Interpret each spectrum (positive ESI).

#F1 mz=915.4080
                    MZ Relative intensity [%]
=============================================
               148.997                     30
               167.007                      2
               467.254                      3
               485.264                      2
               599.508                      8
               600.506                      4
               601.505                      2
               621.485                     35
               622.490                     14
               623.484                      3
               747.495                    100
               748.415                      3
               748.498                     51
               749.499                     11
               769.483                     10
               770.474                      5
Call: Not annotated. tR 677 s.

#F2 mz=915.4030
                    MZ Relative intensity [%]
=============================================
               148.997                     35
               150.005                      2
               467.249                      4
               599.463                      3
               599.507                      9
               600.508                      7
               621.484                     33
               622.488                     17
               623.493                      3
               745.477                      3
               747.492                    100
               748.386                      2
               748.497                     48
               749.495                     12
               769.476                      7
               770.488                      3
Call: Unassigned. tR 673 s.

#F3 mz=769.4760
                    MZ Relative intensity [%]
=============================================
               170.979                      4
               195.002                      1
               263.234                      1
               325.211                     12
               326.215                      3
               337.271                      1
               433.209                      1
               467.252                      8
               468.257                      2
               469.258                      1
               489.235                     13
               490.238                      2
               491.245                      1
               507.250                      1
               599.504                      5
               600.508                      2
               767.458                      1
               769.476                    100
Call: Not annotated. tR 687 s.

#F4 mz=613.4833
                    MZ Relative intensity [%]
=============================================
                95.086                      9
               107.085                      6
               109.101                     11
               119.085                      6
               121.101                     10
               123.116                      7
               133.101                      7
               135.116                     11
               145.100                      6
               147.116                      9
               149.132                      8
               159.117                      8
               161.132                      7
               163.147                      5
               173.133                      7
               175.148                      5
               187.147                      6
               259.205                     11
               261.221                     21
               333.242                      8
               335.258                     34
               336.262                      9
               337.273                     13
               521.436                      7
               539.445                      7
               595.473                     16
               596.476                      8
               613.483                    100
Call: Composition C39H65O5+; not identified further. Class: Glycerolipids. tR 609 s.
Fragment ions: m/z 95.086 C7H11+; m/z 107.085 C8H11+; m/z 109.101 C8H13+; m/z 119.085 C9H11+; m/z 121.101 C9H13+; m/z 123.116 C9H15+; m/z 133.101 C10H13+; m/z 135.116 C10H15+; m/z 145.100 C11H13+; m/z 147.116 C11H15+; m/z 149.132 C11H17+; m/z 159.117 C12H15+; m/z 161.132 C12H17+; m/z 163.147 C12H19+; m/z 173.133 C13H17+; m/z 175.148 C13H19+; m/z 187.147 C14H19+; m/z 259.205 C18H27O+; m/z 261.221 C18H29O+; m/z 333.242 C21H33O3+; m/z 335.258 C21H35O3+; m/z 337.273 C21H37O3+; m/z 521.436 C36H57O2+ (loss of C3H8O3); m/z 539.445 C36H59O3+ (loss of C3H6O2); m/z 595.473 C39H63O4+ (loss of H2O); m/z 613.483 C39H65O5+ precursor

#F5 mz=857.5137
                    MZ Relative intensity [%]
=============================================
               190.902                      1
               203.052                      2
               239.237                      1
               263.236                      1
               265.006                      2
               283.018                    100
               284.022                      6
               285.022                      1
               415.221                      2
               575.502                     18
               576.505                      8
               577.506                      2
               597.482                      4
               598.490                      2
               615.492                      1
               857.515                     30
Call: C43H79NaO13P+; most likely C43H79O13P as [M+Na]+. No structure assigned. Class: Glycerophospholipids. tR 630 s.
Fragment ions: m/z 283.018 C6H13NaO9P+; m/z 857.515 C43H79NaO13P+ precursor

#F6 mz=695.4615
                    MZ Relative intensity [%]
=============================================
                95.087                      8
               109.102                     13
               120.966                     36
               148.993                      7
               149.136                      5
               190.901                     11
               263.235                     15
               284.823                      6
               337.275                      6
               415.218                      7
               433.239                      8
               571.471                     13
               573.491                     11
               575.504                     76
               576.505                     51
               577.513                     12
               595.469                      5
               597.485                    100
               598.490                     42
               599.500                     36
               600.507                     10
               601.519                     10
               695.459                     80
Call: C37H69NaO8P+; most likely C37H69O8P as [M+Na]+. No structure assigned. Class: Glycerophospholipids. tR 658 s.
Fragment ions: m/z 337.275 C21H37O3+; m/z 571.471 C35H64NaO4+; m/z 575.504 C35H68NaO4+; m/z 597.485 C37H66NaO4+ (loss of H3PO4); m/z 599.500 C37H68NaO4+ (loss of HO4P); m/z 695.459 C37H69NaO8P+ precursor

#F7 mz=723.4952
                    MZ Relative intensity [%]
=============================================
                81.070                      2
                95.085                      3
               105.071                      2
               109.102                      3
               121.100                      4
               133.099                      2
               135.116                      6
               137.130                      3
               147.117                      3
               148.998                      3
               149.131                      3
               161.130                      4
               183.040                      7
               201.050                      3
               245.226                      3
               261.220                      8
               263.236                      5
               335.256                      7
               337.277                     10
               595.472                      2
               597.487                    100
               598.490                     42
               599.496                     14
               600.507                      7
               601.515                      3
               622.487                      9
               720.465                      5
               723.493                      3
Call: C41H72O8P+; most likely C41H71O8P as [M+H]+. No structure assigned. tR 627 s.
Fragment ions: m/z 135.116 C10H15+; m/z 183.040 C5H12O5P+; m/z 261.220 C18H29O+; m/z 263.236 C18H31O+; m/z 335.256 C21H35O3+; m/z 723.493 C41H72O8P+ precursor
Ranked candidates for C41H71O8P [M+H]+: CCC=CCC=CCC=CCCCCCCCC(=O)OC(COC(=O)CCCCCCCC=CCC=CCCCCC)COP(=O)(O)OCC (0.30); other (0.70)

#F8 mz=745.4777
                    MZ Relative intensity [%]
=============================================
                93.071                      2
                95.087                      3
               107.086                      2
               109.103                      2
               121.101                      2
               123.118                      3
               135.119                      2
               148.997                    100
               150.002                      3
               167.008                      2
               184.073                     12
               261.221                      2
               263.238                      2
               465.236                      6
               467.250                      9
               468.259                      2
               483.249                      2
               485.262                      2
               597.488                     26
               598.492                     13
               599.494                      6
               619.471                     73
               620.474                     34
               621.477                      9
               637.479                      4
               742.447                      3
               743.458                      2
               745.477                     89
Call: C41H71NaO8P+; most likely C41H71O8P as [M+Na]+. No structure assigned. tR 628 s.
Fragment ions: m/z 148.997 C2H7NaO4P+; m/z 184.073 C9H12O4+•; m/z 467.250 C23H41NaO6P+; m/z 745.477 C41H71NaO8P+ precursor
Ranked candidates for C41H71O8P [M+Na]+: CCC=CCC=CCC=CCCCCCCCC(=O)OC(COC(=O)CCCCCCCC=CCC=CCCCCC)COP(=O)(O)OCC (0.30); other (0.70)

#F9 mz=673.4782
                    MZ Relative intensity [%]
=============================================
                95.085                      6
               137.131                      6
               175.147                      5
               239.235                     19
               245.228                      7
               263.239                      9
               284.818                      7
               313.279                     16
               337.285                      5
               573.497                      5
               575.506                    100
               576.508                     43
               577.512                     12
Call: C37H70O8P+; most likely C37H69O8P as [M+H]+. No structure assigned. tR 654 s.
Fragment ions: m/z 95.085 C7H11+; m/z 175.147 C13H19+; m/z 239.235 C16H31O+; m/z 337.285 C18H42O3P+; m/z 573.497 C34H70O4P+ (loss of C3O4); m/z 575.506 C37H67O4+ (loss of H3PO4)

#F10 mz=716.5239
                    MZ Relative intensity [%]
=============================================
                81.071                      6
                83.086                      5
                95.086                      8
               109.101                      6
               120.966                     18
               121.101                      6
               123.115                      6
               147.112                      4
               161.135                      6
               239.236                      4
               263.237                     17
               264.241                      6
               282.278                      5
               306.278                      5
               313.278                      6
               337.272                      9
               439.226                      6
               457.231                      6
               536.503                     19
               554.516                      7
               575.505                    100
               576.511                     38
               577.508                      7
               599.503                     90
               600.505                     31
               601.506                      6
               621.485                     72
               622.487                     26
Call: phosphatidylethanolamine; PE 34:2; C39H74NO8P; [M+H]+. Only the total of carbons and double bonds is known. tR 604 s.
Fragment ions: m/z 81.071 C6H9+; m/z 83.086 C6H11+; m/z 95.086 C7H11+; m/z 109.101 C8H13+; m/z 121.101 C9H13+; m/z 239.236 C16H31O+; m/z 263.237 C18H31O+; m/z 282.278 C18H36NO+; m/z 306.278 C20H36NO+; m/z 337.272 C21H37O3+; m/z 536.503 C34H66NO3+; m/z 554.516 C34H68NO4+; m/z 575.505 C37H67O4+; m/z 621.485 C34H70O7P+ (loss of C5H5NO)

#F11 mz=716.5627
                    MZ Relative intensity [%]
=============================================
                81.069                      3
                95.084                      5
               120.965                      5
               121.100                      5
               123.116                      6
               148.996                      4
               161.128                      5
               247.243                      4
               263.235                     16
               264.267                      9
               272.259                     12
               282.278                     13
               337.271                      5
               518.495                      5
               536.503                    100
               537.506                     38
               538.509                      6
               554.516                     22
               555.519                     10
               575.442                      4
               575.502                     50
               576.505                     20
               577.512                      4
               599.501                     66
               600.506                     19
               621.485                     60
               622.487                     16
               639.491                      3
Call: C40H78NO9+; most likely C40H77NO9 as [M+H]+. No structure assigned. tR 608 s.
Fragment ions: m/z 95.084 C7H11+; m/z 121.100 C9H13+; m/z 123.116 C9H15+; m/z 247.243 C18H31+; m/z 263.235 C18H31O+; m/z 264.267 C18H34N+; m/z 272.259 C16H34NO2+; m/z 282.278 C18H36NO+; m/z 337.271 C21H37O3+; m/z 518.495 C34H64NO2+; m/z 536.503 C34H66NO3+; m/z 554.516 C34H68NO4+; m/z 575.502 C37H67O4+; m/z 599.501 C39H67O4+

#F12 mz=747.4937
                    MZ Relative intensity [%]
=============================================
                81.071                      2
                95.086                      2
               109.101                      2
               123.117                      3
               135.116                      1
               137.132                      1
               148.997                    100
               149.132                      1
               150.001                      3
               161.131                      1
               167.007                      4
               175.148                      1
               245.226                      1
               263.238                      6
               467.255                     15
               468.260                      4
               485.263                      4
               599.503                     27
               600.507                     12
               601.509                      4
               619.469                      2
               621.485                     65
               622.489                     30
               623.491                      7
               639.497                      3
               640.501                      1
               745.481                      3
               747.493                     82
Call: C41H73NaO8P+; most likely C41H73O8P as [M+Na]+. No structure assigned. tR 664 s.
Fragment ions: m/z 148.997 C2H7NaO4P+; m/z 167.007 C2H9NaO5P+; m/z 263.238 C18H31O+; m/z 747.493 C41H73NaO8P+ precursor
Ranked candidates for C41H73O8P [M+Na]+: CCCCCC=CCC=CCCCCCCCC(=O)OCC(COP(=O)(O)OCC)OC(=O)CCCCCCCC=CCC=CCCCCC (0.30); CCCC=CCC=CCCCCCCCC(=O)OCC(COP(=O)(O)OCC)OC(=O)CCCCCCCCCC=CCC=CCCCCC (0.07); CCCCC=CCC=CCCCCCCCC(=O)OCC(COP(=O)(O)OCC)OC(=O)CCCCCCCC=CCC=CCCCCCC (0.03); other (0.60)

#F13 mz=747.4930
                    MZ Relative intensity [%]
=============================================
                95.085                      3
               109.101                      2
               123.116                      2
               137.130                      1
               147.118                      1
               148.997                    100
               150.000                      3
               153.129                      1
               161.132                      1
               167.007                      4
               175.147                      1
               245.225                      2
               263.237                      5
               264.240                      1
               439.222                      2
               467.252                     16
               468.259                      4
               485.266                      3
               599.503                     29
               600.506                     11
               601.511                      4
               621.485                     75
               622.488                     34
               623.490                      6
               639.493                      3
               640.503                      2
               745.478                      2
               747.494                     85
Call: C41H73NaO8P+; most likely C41H73O8P as [M+Na]+. No structure assigned. tR 697 s.
Fragment ions: m/z 148.997 C2H7NaO4P+; m/z 167.007 C2H9NaO5P+; m/z 263.237 C18H31O+; m/z 747.494 C41H73NaO8P+ precursor
Ranked candidates for C41H73O8P [M+Na]+: CCCCCC=CCC=CCCCCCCCC(=O)OCC(COP(=O)(O)OCC)OC(=O)CCCCCCCC=CCC=CCCCCC (0.30); CCCC=CCC=CCCCCCCCC(=O)OCC(COP(=O)(O)OCC)OC(=O)CCCCCCCCCC=CCC=CCCCCC (0.07); CCCCC=CCC=CCCCCCCCC(=O)OCC(COP(=O)(O)OCC)OC(=O)CCCCCCCC=CCC=CCCCCCC (0.03); other (0.60)

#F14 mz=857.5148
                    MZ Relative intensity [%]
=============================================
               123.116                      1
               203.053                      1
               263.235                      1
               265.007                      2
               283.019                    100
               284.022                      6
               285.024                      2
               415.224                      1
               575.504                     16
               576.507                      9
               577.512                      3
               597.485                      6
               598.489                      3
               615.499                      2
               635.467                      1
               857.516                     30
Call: C43H79NaO13P+; most likely C43H79O13P as [M+Na]+. No structure assigned. tR 606 s.

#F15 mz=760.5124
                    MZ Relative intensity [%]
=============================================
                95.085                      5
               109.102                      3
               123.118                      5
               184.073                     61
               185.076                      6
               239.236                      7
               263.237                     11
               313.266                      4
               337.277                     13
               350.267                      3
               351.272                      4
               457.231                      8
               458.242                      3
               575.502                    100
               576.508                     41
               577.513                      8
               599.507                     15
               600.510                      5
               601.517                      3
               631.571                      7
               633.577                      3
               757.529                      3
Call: phosphatidylserine; PS 34:2; C40H74NO10P; [M+H]+. tR 603 s.
Fragment ions: m/z 95.085 C7H11+; m/z 239.236 C16H31O+; m/z 263.237 C18H31O+; m/z 337.277 C24H35N+•; m/z 457.231 C23H38O7P+; m/z 575.502 C37H67O4+; m/z 599.507 C39H67O4+

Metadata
Source given for the study: food metagenome
MS platform: maXis
Study design: Untargeted LC-MS/MS metabolomics of a wide range of fruit, vegetable and other plant foods extracted with ethanol, as part of the Global FoodOmics project. Runs are single food items, with solvent blanks and standard mixes; no treatment comparison is intended.
Preparation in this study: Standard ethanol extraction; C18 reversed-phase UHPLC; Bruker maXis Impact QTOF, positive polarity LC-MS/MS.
This injection: extract: ethanol; method: C18 RP-UHPLC, positive mode, maXis Impact; material: dandelion green
Dataset: GFOP - Food - Plate20 fruit/veg
